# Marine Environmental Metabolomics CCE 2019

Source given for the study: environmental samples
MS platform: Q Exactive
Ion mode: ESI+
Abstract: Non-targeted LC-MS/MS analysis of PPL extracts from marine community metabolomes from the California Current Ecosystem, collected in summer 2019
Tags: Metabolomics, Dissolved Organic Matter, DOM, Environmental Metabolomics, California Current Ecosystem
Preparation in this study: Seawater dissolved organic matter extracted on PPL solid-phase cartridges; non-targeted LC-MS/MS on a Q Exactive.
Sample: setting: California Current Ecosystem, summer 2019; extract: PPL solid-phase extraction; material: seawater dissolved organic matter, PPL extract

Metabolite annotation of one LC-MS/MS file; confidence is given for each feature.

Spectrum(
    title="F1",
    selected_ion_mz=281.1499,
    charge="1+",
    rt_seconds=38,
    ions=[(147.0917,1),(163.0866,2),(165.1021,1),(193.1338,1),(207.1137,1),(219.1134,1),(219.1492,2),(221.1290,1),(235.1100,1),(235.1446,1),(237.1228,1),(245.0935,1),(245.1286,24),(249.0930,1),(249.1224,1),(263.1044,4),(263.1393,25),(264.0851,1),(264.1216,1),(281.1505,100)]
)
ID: Ion formula C14H21N2O4+; adduct and structure open. (p = 0.99).
Annotated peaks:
  147.0917: C9H11N2+
  163.0866: C9H11N2O+
  165.1021: C9H13N2O+
  193.1338: C11H17N2O+
  207.1137: C11H15N2O2+
  219.1134: C12H15N2O2+
  219.1492: C13H19N2O+
  235.1446: C13H19N2O2+
  245.1286: C14H17N2O2+
  263.1393: C14H19N2O3+
  281.1505: C14H21N2O4+ precursor

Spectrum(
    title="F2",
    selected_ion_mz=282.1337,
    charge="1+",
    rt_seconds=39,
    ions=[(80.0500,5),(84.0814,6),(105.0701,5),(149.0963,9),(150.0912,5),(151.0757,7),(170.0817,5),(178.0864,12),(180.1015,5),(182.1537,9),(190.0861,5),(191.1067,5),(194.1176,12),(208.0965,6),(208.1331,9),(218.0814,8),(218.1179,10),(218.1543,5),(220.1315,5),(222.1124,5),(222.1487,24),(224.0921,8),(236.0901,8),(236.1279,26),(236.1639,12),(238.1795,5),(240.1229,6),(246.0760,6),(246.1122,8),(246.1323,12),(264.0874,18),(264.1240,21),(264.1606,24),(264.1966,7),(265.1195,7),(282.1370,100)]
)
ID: C14H20NO5+; most likely C14H19NO5 as [M+H]+. No structure assigned. (p = 0.91).
Annotated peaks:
  80.0500: C5H6N+
  84.0814: C5H10N+
  105.0701: C8H9+
  149.0963: C10H13O+
  150.0912: C9H12NO+
  151.0757: C9H11O2+
  170.0817: C8H12NO3+
  178.0864: C10H12NO2+
  180.1015: C10H14NO2+
  182.1537: C11H20NO+
  190.0861: C11H12NO2+
  191.1067: C12H15O2+
  194.1176: C11H16NO2+
  208.0965: C11H14NO3+
  208.1331: C12H18NO2+
  218.0814: C12H12NO3+
  218.1179: C13H16NO2+
  222.1124: C12H16NO3+
  224.0921: C11H14NO4+
  236.1279: C13H18NO3+
  240.1229: C12H18NO4+
  246.1122: C14H16NO3+
  264.1240: C14H18NO4+
  282.1370: C14H20NO5+ precursor

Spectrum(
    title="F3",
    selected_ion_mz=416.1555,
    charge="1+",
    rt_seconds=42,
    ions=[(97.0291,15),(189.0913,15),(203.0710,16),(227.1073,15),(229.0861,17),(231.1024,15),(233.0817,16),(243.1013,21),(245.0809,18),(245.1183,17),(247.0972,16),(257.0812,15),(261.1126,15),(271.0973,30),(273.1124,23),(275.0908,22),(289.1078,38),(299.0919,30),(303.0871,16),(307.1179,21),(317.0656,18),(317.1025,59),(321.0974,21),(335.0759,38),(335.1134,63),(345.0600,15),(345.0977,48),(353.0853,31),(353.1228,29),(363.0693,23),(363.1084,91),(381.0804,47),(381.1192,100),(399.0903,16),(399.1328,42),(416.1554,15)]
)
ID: C18H26NO10+; most likely C18H22O10 as [M+NH4]+. No structure assigned. (p = 0.98).
Annotated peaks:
  97.0291: C5H5O2+
  189.0913: C12H13O2+
  203.0710: C12H11O3+
  227.1073: C15H15O2+
  231.1024: C14H15O3+
  233.0817: C13H13O4+
  243.1013: C15H15O3+
  245.1183: C15H17O3+
  247.0972: C14H15O4+
  257.0812: C15H13O4+
  261.1126: C15H17O4+
  271.0973: C16H15O4+
  273.1124: C16H17O4+
  289.1078: C16H17O5+
  299.0919: C17H15O5+
  303.0871: C16H15O6+
  307.1179: C16H19O6+
  317.0656: C16H13O7+
  317.1025: C17H17O6+
  321.0974: C16H17O7+
  335.0759: C16H15O8+
  335.1134: C17H19O7+
  345.0977: C18H17O7+
  353.1228: C17H21O8+
  363.1084: C18H19O8+
  381.1192: C18H21O9+
  416.1554: C18H26NO10+ precursor

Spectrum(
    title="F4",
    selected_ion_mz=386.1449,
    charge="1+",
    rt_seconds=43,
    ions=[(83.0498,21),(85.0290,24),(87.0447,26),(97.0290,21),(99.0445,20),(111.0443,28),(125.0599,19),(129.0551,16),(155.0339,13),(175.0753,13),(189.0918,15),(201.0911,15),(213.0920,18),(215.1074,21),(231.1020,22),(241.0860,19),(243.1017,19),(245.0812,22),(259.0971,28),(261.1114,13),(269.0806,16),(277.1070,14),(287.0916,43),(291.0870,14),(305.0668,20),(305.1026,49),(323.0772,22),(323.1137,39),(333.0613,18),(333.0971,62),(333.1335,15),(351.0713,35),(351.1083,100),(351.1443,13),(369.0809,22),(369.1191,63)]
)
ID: Ion formula C17H24NO9+; adduct and structure open. (p = 1.00).
Annotated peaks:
  83.0498: C5H7O+
  85.0290: C4H5O2+
  87.0447: C4H7O2+
  97.0290: C5H5O2+
  99.0445: C5H7O2+
  111.0443: C6H7O2+
  125.0599: C7H9O2+
  129.0551: C6H9O3+
  155.0339: C7H7O4+
  175.0753: C11H11O2+
  189.0918: C12H13O2+
  201.0911: C13H13O2+
  213.0920: C14H13O2+
  215.1074: C14H15O2+
  231.1020: C14H15O3+
  241.0860: C15H13O3+
  243.1017: C15H15O3+
  245.0812: C14H13O4+
  259.0971: C15H15O4+
  269.0806: C16H13O4+
  277.1070: C15H17O5+
  287.0916: C16H15O5+
  291.0870: C15H15O6+
  305.0668: C15H13O7+
  305.1026: C16H17O6+
  323.0772: C15H15O8+
  323.1137: C16H19O7+
  333.0971: C17H17O7+
  351.1083: C17H19O8+
  369.1191: C17H21O9+

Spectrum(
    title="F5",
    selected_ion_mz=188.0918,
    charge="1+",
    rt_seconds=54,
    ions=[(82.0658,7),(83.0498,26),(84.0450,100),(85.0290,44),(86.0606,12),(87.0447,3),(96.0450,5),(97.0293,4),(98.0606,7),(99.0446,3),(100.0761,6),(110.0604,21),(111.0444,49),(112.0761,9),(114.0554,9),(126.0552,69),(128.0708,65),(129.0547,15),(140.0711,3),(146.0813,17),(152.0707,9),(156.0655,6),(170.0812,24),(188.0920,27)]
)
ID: Ion formula C8H14NO4+; adduct and structure open. Likely class: Organooxygen compounds. (p = 1.00).
Annotated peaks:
  82.0658: C5H8N+
  83.0498: C5H7O+
  84.0450: C4H6NO+
  85.0290: C4H5O2+
  86.0606: C4H8NO+
  96.0450: C5H6NO+
  97.0293: C5H5O2+
  98.0606: C5H8NO+
  100.0761: C5H10NO+
  110.0604: C6H8NO+
  111.0444: C6H7O2+
  112.0761: C6H10NO+
  114.0554: C5H8NO2+
  126.0552: C6H8NO2+
  128.0708: C6H10NO2+
  129.0547: C6H9O3+
  146.0813: C6H12NO3+
  152.0707: C8H10NO2+
  156.0655: C7H10NO3+
  170.0812: C8H12NO3+
  188.0920: C8H14NO4+ precursor

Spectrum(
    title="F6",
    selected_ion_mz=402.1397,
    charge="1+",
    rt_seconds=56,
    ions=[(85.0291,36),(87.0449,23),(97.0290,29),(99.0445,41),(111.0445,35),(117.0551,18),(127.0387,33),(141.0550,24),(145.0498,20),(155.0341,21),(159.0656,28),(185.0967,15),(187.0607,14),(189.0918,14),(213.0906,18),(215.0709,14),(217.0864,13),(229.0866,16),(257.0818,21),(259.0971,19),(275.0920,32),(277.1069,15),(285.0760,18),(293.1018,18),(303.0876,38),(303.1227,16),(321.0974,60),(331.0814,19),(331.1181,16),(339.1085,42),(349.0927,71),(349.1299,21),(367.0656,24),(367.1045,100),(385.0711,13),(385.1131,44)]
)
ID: C17H24NO10+; most likely C17H20O10 as [M+NH4]+. No structure assigned. (p = 0.96).
Annotated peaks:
  85.0291: C4H5O2+
  87.0449: C4H7O2+
  97.0290: C5H5O2+
  99.0445: C5H7O2+
  111.0445: C6H7O2+
  117.0551: C5H9O3+
  127.0387: C6H7O3+
  141.0550: C7H9O3+
  145.0498: C6H9O4+
  155.0341: C7H7O4+
  159.0656: C7H11O4+
  185.0967: C13H13O+
  187.0607: C8H11O5+
  189.0918: C12H13O2+
  213.0906: C14H13O2+
  215.0709: C13H11O3+
  217.0864: C13H13O3+
  229.0866: C14H13O3+
  257.0818: C15H13O4+
  259.0971: C15H15O4+
  275.0920: C15H15O5+
  277.1069: C15H17O5+
  285.0760: C16H13O5+
  293.1018: C15H17O6+
  303.0876: C16H15O6+
  321.0974: C16H17O7+
  331.0814: C17H15O7+
  339.1085: C16H19O8+
  349.0927: C17H17O8+
  367.1045: C17H19O9+
  385.1131: C17H21O10+

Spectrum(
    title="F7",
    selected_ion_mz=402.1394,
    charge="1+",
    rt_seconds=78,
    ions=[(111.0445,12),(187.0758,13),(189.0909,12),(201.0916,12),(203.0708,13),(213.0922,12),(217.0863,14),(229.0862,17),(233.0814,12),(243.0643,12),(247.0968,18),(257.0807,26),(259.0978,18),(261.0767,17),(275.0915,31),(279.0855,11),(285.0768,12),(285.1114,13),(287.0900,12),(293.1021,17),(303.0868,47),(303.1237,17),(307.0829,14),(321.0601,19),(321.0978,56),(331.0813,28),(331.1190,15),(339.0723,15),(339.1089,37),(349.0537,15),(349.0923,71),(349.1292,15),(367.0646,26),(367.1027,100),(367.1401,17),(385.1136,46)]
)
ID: C17H24NO10+; most likely C17H20O10 as [M+NH4]+. No structure assigned. (p = 0.98).
Annotated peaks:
  111.0445: C6H7O2+
  187.0758: C12H11O2+
  189.0909: C12H13O2+
  201.0916: C13H13O2+
  203.0708: C12H11O3+
  213.0922: C14H13O2+
  217.0863: C13H13O3+
  229.0862: C14H13O3+
  233.0814: C13H13O4+
  247.0968: C14H15O4+
  257.0807: C15H13O4+
  259.0978: C15H15O4+
  261.0767: C14H13O5+
  275.0915: C15H15O5+
  285.0768: C16H13O5+
  293.1021: C15H17O6+
  303.0868: C16H15O6+
  307.0829: C15H15O7+
  321.0978: C16H17O7+
  331.0813: C17H15O7+
  339.0723: C15H15O9+
  339.1089: C16H19O8+
  349.0923: C17H17O8+
  367.1027: C17H19O9+
  385.1136: C17H21O10+

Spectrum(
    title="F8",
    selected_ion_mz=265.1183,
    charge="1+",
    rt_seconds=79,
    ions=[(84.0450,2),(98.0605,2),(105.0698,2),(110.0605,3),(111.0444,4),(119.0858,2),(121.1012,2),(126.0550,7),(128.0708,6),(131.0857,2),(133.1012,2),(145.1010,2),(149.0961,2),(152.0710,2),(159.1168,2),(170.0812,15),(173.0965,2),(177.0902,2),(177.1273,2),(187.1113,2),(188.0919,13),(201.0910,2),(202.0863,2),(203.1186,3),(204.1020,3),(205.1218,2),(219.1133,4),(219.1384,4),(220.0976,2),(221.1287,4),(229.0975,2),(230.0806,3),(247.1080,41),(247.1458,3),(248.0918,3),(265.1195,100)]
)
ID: Ion formula C13H17N2O4+; adduct and structure open. (p = 0.99).
Annotated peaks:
  84.0450: C4H6NO+
  98.0605: C5H8NO+
  105.0698: C8H9+
  110.0605: C6H8NO+
  111.0444: C6H7O2+
  119.0858: C9H11+
  121.1012: C9H13+
  126.0550: C6H8NO2+
  128.0708: C6H10NO2+
  131.0857: C10H11+
  133.1012: C10H13+
  149.0961: C10H13O+
  152.0710: C8H10NO2+
  159.1168: C12H15+
  170.0812: C8H12NO3+
  188.0919: C8H14NO4+
  202.0863: C12H12NO2+
  203.1186: C12H15N2O+
  204.1020: C12H14NO2+
  219.1133: C12H15N2O2+
  220.0976: C12H14NO3+
  221.1287: C12H17N2O2+
  229.0975: C13H13N2O2+
  247.1080: C13H15N2O3+
  248.0918: C13H14NO4+
  265.1195: C13H17N2O4+ precursor

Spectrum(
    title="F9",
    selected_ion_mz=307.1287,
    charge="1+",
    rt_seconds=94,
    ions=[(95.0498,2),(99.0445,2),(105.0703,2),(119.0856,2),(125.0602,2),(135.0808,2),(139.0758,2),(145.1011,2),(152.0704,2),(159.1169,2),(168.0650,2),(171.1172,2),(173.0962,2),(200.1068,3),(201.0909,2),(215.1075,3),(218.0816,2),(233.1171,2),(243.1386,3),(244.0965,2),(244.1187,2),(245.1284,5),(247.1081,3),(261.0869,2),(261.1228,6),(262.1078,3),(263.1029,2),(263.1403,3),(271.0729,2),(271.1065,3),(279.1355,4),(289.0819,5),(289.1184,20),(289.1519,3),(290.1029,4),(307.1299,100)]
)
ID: Ion formula C15H19N2O5+; adduct and structure open. (p = 0.96).
Annotated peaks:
  95.0498: C6H7O+
  99.0445: C5H7O2+
  105.0703: C8H9+
  119.0856: C9H11+
  125.0602: C7H9O2+
  135.0808: C9H11O+
  139.0758: C8H11O2+
  152.0704: C8H10NO2+
  159.1169: C12H15+
  168.0650: C8H10NO3+
  171.1172: C13H15+
  200.1068: C13H14NO+
  201.0909: C13H13O2+
  215.1075: C14H15O2+
  218.0816: C12H12NO3+
  233.1171: C14H17O3+
  244.0965: C14H14NO3+
  245.1284: C14H17N2O2+
  247.1081: C13H15N2O3+
  261.0869: C13H13N2O4+
  262.1078: C14H16NO4+
  263.1029: C13H15N2O4+
  263.1403: C14H19N2O3+
  279.1355: C14H19N2O4+
  289.1184: C15H17N2O4+
  290.1029: C15H16NO5+
  307.1299: C15H19N2O5+ precursor

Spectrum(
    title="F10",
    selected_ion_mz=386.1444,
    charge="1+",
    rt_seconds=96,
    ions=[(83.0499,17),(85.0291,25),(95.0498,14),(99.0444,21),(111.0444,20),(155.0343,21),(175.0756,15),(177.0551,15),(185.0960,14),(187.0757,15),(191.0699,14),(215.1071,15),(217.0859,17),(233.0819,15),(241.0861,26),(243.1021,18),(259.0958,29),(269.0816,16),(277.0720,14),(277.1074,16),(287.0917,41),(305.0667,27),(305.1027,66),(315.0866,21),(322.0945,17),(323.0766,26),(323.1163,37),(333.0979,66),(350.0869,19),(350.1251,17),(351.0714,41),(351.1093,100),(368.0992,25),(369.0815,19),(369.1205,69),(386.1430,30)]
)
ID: C17H24NO9+; most likely C17H20O9 as [M+NH4]+. No structure assigned. (p = 0.94).
Annotated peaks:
  83.0499: C5H7O+
  85.0291: C4H5O2+
  95.0498: C6H7O+
  99.0444: C5H7O2+
  111.0444: C6H7O2+
  155.0343: C7H7O4+
  175.0756: C11H11O2+
  177.0551: C10H9O3+
  185.0960: C13H13O+
  187.0757: C12H11O2+
  191.0699: C11H11O3+
  215.1071: C14H15O2+
  217.0859: C13H13O3+
  233.0819: C13H13O4+
  241.0861: C15H13O3+
  243.1021: C15H15O3+
  269.0816: C16H13O4+
  277.0720: C14H13O6+
  277.1074: C15H17O5+
  287.0917: C16H15O5+
  305.0667: C15H13O7+
  305.1027: C16H17O6+
  315.0866: C17H15O6+
  323.0766: C15H15O8+
  333.0979: C17H17O7+
  350.1251: C17H20NO7+
  351.1093: C17H19O8+
  386.1430: C17H24NO9+ precursor

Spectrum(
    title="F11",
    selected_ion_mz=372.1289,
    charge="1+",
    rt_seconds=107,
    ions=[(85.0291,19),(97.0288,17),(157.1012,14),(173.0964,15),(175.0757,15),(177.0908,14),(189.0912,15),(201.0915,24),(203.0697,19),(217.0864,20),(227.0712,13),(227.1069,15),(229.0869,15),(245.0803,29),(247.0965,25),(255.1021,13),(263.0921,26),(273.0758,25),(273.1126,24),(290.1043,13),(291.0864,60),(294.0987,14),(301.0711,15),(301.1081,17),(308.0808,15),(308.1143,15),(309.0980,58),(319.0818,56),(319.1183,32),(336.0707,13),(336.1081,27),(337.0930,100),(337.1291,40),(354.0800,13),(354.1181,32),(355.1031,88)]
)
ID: Ion formula C16H22NO9+; adduct and structure open. (p = 1.00).
Annotated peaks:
  85.0291: C4H5O2+
  97.0288: C5H5O2+
  175.0757: C11H11O2+
  177.0908: C11H13O2+
  189.0912: C12H13O2+
  201.0915: C13H13O2+
  217.0864: C13H13O3+
  227.0712: C14H11O3+
  227.1069: C15H15O2+
  229.0869: C14H13O3+
  247.0965: C14H15O4+
  263.0921: C14H15O5+
  273.0758: C15H13O5+
  291.0864: C15H15O6+
  294.0987: C14H16NO6+
  301.0711: C16H13O6+
  308.1143: C15H18NO6+
  309.0980: C15H17O7+
  319.0818: C16H15O7+
  336.1081: C16H18NO7+
  337.0930: C16H17O8+
  354.1181: C16H20NO8+
  355.1031: C16H19O9+

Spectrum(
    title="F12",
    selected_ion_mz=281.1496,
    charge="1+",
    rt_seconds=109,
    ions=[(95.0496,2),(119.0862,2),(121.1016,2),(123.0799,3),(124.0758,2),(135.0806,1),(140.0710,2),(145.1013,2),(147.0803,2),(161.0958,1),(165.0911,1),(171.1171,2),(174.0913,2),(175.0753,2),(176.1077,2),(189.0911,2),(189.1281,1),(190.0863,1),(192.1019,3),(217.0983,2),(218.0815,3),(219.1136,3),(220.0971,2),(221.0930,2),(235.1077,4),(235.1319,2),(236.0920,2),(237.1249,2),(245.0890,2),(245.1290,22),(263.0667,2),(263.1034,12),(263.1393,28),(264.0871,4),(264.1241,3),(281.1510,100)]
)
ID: Ion formula C14H21N2O4+; adduct and structure open. (p = 0.99).
Chance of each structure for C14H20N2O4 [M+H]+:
  NCCCC(NC(Cc1ccccc1)C(=O)O)C(=O)O (0.15)
  2,5-bis(propylamino)terephthalic acid, CCCNc1cc(C(=O)O)c(NCCC)cc1C(=O)O (0.09)
  something else (0.76)
Annotated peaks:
  95.0496: C6H7O+
  119.0862: C9H11+
  121.1016: C9H13+
  123.0799: C8H11O+
  124.0758: C7H10NO+
  135.0806: C9H11O+
  140.0710: C7H10NO2+
  147.0803: C10H11O+
  161.0958: C11H13O+
  165.0911: C10H13O2+
  171.1171: C13H15+
  174.0913: C11H12NO+
  175.0753: C11H11O2+
  176.1077: C11H14NO+
  189.0911: C12H13O2+
  189.1281: C13H17O+
  190.0863: C11H12NO2+
  192.1019: C11H14NO2+
  217.0983: C12H13N2O2+
  218.0815: C12H12NO3+
  219.1136: C12H15N2O2+
  220.0971: C12H14NO3+
  221.0930: C11H13N2O3+
  235.1077: C12H15N2O3+
  236.0920: C12H14NO4+
  237.1249: C12H17N2O3+
  245.1290: C14H17N2O2+
  263.1393: C14H19N2O3+
  264.1241: C14H18NO4+
  281.1510: C14H21N2O4+ precursor

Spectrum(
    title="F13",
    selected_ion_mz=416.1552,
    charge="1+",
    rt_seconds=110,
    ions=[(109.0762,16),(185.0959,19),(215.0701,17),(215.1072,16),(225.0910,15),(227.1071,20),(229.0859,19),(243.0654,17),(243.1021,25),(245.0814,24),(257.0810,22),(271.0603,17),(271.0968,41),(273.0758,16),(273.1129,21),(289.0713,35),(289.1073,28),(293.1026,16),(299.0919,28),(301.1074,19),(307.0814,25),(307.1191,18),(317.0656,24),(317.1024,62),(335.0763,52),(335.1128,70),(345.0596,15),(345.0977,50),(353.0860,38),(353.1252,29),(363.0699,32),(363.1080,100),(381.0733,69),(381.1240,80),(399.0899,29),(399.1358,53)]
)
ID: C18H26NO10+; most likely C18H22O10 as [M+NH4]+. No structure assigned. (p = 0.97).
Annotated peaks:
  185.0959: C13H13O+
  215.0701: C13H11O3+
  215.1072: C14H15O2+
  225.0910: C15H13O2+
  227.1071: C15H15O2+
  243.1021: C15H15O3+
  257.0810: C15H13O4+
  271.0603: C15H11O5+
  271.0968: C16H15O4+
  273.0758: C15H13O5+
  273.1129: C16H17O4+
  289.0713: C15H13O6+
  289.1073: C16H17O5+
  293.1026: C15H17O6+
  299.0919: C17H15O5+
  301.1074: C17H17O5+
  307.0814: C15H15O7+
  307.1191: C16H19O6+
  317.0656: C16H13O7+
  317.1024: C17H17O6+
  335.0763: C16H15O8+
  335.1128: C17H19O7+
  345.0977: C18H17O7+
  363.1080: C18H19O8+

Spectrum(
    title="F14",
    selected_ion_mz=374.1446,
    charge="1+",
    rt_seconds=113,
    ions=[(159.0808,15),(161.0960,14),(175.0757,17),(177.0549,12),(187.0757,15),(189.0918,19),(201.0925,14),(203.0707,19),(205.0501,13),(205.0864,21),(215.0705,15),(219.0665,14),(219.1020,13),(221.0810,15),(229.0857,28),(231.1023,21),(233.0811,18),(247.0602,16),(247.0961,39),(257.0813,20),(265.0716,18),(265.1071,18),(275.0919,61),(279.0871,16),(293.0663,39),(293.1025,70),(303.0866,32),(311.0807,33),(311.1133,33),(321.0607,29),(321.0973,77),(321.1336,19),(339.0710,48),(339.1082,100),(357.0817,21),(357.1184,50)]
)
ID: C16H24NO9+; most likely C16H20O9 as [M+NH4]+. No structure assigned. (p = 0.98).
Annotated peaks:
  159.0808: C11H11O+
  161.0960: C11H13O+
  175.0757: C11H11O2+
  177.0549: C10H9O3+
  187.0757: C12H11O2+
  189.0918: C12H13O2+
  203.0707: C12H11O3+
  205.0501: C11H9O4+
  205.0864: C12H13O3+
  215.0705: C13H11O3+
  219.1020: C13H15O3+
  221.0810: C12H13O4+
  229.0857: C14H13O3+
  231.1023: C14H15O3+
  233.0811: C13H13O4+
  247.0602: C13H11O5+
  247.0961: C14H15O4+
  257.0813: C15H13O4+
  265.0716: C13H13O6+
  265.1071: C14H17O5+
  275.0919: C15H15O5+
  279.0871: C14H15O6+
  293.0663: C14H13O7+
  293.1025: C15H17O6+
  303.0866: C16H15O6+
  311.1133: C15H19O7+
  321.0973: C16H17O7+
  339.1082: C16H19O8+
  357.1184: C16H21O9+

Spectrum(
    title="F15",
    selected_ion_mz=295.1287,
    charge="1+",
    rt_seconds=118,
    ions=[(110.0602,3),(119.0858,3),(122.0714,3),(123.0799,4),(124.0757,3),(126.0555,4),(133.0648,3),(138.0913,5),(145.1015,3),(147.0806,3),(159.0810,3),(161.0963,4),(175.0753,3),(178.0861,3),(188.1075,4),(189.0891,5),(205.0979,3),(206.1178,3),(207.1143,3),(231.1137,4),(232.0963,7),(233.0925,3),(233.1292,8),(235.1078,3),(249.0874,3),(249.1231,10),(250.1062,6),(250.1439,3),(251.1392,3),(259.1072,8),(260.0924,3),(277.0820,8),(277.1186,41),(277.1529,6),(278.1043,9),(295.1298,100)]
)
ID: Ion formula C14H19N2O5+; adduct and structure open. (p = 1.00).
Annotated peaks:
  110.0602: C6H8NO+
  119.0858: C9H11+
  123.0799: C8H11O+
  124.0757: C7H10NO+
  126.0555: C6H8NO2+
  133.0648: C9H9O+
  138.0913: C8H12NO+
  147.0806: C10H11O+
  159.0810: C11H11O+
  161.0963: C11H13O+
  175.0753: C11H11O2+
  178.0861: C10H12NO2+
  188.1075: C12H14NO+
  205.0979: C11H13N2O2+
  206.1178: C12H16NO2+
  207.1143: C11H15N2O2+
  231.1137: C13H15N2O2+
  233.0925: C12H13N2O3+
  233.1292: C13H17N2O2+
  235.1078: C12H15N2O3+
  249.0874: C12H13N2O4+
  249.1231: C13H17N2O3+
  251.1392: C13H19N2O3+
  260.0924: C14H14NO4+
  277.1186: C14H17N2O4+
  295.1298: C14H19N2O5+ precursor

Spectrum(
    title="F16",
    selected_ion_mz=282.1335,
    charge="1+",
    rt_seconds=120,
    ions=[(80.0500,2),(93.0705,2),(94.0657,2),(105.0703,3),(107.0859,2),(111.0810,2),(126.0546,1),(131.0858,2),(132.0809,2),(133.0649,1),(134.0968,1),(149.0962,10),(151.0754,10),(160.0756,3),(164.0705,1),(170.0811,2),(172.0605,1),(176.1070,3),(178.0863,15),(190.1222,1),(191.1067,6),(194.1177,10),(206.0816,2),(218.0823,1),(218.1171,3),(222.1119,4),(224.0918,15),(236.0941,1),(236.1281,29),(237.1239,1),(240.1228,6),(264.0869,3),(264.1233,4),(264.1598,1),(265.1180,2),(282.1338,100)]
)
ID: C14H20NO5+; most likely C14H19NO5 as [M+H]+. No structure assigned. Likely class: Carboxylic acids and derivatives. (p = 0.96).
Chance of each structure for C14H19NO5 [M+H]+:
  CC(=O)C=CC=C(C)C1CNC(C(=O)O)C1CC(=O)O (in silico) (0.22)
  something else (0.78)
Annotated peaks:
  80.0500: C5H6N+
  93.0705: C7H9+
  94.0657: C6H8N+
  105.0703: C8H9+
  107.0859: C8H11+
  111.0810: C7H11O+
  126.0546: C6H8NO2+
  131.0858: C10H11+
  132.0809: C9H10N+
  133.0649: C9H9O+
  134.0968: C9H12N+
  149.0962: C10H13O+
  151.0754: C9H11O2+
  160.0756: C10H10NO+
  164.0705: C9H10NO2+
  170.0811: C8H12NO3+
  172.0605: C7H10NO4+
  176.1070: C11H14NO+
  178.0863: C10H12NO2+
  190.1222: C12H16NO+
  191.1067: C12H15O2+
  194.1177: C11H16NO2+
  206.0816: C11H12NO3+
  218.0823: C12H12NO3+
  218.1171: C13H16NO2+
  224.0918: C11H14NO4+
  236.1281: C13H18NO3+
  240.1228: C12H18NO4+
  264.1233: C14H18NO4+
  282.1338: C14H20NO5+ precursor

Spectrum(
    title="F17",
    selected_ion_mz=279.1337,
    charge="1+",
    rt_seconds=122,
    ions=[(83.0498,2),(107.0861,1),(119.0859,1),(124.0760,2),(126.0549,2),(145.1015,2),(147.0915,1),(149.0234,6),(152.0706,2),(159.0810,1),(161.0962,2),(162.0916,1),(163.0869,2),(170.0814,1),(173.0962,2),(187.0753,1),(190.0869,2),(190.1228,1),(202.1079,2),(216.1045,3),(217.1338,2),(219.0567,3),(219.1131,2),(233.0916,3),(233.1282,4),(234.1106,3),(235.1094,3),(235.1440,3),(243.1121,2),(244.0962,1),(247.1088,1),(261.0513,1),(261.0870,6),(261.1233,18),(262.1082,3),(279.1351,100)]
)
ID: Ion formula C14H19N2O4+; adduct and structure open. (p = 0.94).
Annotated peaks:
  83.0498: C5H7O+
  107.0861: C8H11+
  119.0859: C9H11+
  124.0760: C7H10NO+
  126.0549: C6H8NO2+
  147.0915: C9H11N2+
  149.0234: C8H5O3+
  152.0706: C8H10NO2+
  159.0810: C11H11O+
  161.0962: C11H13O+
  162.0916: C10H12NO+
  163.0869: C9H11N2O+
  170.0814: C8H12NO3+
  187.0753: C12H11O2+
  190.0869: C11H12NO2+
  190.1228: C12H16NO+
  202.1079: C9H16NO4+
  217.1338: C13H17N2O+
  219.1131: C12H15N2O2+
  233.0916: C12H13N2O3+
  233.1282: C13H17N2O2+
  235.1440: C13H19N2O2+
  247.1088: C13H15N2O3+
  261.1233: C14H17N2O3+
  262.1082: C14H16NO4+
  279.1351: C14H19N2O4+ precursor

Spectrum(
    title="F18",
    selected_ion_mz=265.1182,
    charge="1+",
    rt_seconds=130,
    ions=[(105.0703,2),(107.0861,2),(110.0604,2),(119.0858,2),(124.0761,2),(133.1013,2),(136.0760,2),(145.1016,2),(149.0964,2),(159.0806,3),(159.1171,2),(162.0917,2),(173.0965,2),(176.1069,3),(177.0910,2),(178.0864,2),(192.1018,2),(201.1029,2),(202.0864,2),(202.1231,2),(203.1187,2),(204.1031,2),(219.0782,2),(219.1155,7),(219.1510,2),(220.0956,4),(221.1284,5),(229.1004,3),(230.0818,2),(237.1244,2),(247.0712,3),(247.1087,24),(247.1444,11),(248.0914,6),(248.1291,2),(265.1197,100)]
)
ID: Ion formula C13H17N2O4+; adduct and structure open. (p = 0.99).
Annotated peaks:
  105.0703: C8H9+
  107.0861: C8H11+
  110.0604: C6H8NO+
  119.0858: C9H11+
  124.0761: C7H10NO+
  133.1013: C10H13+
  136.0760: C8H10NO+
  149.0964: C10H13O+
  159.0806: C11H11O+
  159.1171: C12H15+
  162.0917: C10H12NO+
  176.1069: C11H14NO+
  177.0910: C11H13O2+
  178.0864: C10H12NO2+
  192.1018: C11H14NO2+
  201.1029: C12H13N2O+
  202.0864: C12H12NO2+
  203.1187: C12H15N2O+
  204.1031: C12H14NO2+
  221.1284: C12H17N2O2+
  230.0818: C13H12NO3+
  237.1244: C12H17N2O3+
  247.1087: C13H15N2O3+
  248.0914: C13H14NO4+
  265.1197: C13H17N2O4+ precursor
